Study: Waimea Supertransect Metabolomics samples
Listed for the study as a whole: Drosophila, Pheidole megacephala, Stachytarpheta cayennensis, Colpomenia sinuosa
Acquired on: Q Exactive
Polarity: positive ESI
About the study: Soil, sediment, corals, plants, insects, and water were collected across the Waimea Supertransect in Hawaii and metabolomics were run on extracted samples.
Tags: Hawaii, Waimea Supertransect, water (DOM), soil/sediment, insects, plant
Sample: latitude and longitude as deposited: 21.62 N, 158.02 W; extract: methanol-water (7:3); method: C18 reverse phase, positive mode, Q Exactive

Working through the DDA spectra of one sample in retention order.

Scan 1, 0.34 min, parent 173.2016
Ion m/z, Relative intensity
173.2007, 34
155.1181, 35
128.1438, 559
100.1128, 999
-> Likely formula C10H24N2 ([M+H]+, ion C10H25N2+). Class: Organonitrogen compounds.
Candidates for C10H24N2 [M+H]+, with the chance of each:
- 1-N,1-N,3-N-triethylbutane-1,3-diamine, CCNC(C)CCN(CC)CC 0.13
- other 0.87
Peak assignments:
- 100.1128 C6H14N+
- 128.1438 C8H18N+
- 173.2007 C10H25N2+ precursor

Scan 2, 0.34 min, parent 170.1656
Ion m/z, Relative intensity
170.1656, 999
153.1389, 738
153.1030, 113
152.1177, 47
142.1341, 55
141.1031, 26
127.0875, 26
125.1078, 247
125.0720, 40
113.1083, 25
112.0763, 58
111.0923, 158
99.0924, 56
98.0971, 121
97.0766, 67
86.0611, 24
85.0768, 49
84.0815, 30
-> Level 3: related to the [M+H]+ ion of a known compound, CC=CC(=O)NCCCCCN, with +HN -O (-0.9840 Da). That gives C9H19N3 ([M+H]+). Reads as O replaced by NH (such as acid to amide). The scaffold is a hypothesis.
Peak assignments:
- 84.0815 C5H10N+
- 85.0768 C4H9N2+
- 97.0766 C5H9N2+
- 98.0971 C6H12N+
- 99.0924 C5H11N2+
- 111.0923 C6H11N2+
- 113.1083 C6H13N2+
- 125.1078 C7H13N2+
- 142.1341 C7H16N3+
- 153.1389 C9H17N2+
- 170.1656 C9H20N3+ precursor

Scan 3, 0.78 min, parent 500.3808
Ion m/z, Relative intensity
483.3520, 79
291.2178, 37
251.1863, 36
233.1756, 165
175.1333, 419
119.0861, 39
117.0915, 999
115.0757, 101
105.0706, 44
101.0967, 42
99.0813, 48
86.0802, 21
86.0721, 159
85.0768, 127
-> [M+NH4]+ of C24H50O9: PPG (8), CC(O)COC(C)COC(C)COC(C)COC(C)COC(C)COC(C)COC(C)CO, or an isomer much like it. Class: Organooxygen compounds.
Candidates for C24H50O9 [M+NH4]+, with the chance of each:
- PPG (8), CC(O)COC(C)COC(C)COC(C)COC(C)COC(C)COC(C)COC(C)CO 0.38
- OCCCOCCCOCCCOCCCOCCCOCCCOCCCOCCCO 0.05
- CC(O)COC(C)COC(C)COC(C)COCC(C)OCC(C)OCC(C)OCC(C)O 0.04
- other 0.53
Peak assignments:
- 99.0813 C6H11O+
- 101.0967 C6H13O+
- 105.0706 C8H9+
- 115.0757 C6H11O2+
- 117.0915 C6H13O2+
- 175.1333 C9H19O3+
- 233.1756 C12H25O4+

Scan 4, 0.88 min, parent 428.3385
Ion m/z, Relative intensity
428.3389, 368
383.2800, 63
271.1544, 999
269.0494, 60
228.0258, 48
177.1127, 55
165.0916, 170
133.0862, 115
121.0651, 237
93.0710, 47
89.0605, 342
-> Likely formula C24H42O5 ([M+NH4]+, ion C24H46NO5+). Class: Benzene and substituted derivatives.
Candidates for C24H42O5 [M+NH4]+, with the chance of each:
- CCOCCOCCOCCOCCOc1ccc(C(C)(C)CC(C)(C)C)cc1 0.30
- other 0.70
Peak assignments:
- 93.0710 C7H9+
- 121.0651 C8H9O+
- 165.0916 C10H13O2+
- 271.1544 C14H23O5+
- 383.2800 C22H39O5+
- 428.3389 C24H46NO5+ precursor

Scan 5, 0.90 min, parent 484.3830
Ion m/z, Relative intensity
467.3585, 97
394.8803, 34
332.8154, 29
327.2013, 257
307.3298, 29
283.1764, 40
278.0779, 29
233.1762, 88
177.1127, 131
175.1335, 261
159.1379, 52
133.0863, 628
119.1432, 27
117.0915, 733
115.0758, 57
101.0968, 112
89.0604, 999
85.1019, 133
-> Likely formula C24H50O8 ([M+NH4]+, ion C24H54NO8+). Class: Organooxygen compounds.
Candidates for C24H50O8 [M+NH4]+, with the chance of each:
- CCCCCCCCCCOCCOCCOCCOCCOCCOCCOCCO 0.54
- other 0.46
Peak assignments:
- 85.1019 C6H13+
- 89.0604 C4H9O2+
- 101.0968 C6H13O+
- 115.0758 C6H11O2+
- 117.0915 C6H13O2+
- 133.0863 C6H13O3+
- 159.1379 C9H19O2+
- 175.1335 C9H19O3+
- 177.1127 C8H17O4+
- 233.1762 C12H25O4+
- 283.1764 C12H27O7+
- 467.3585 C24H51O8+
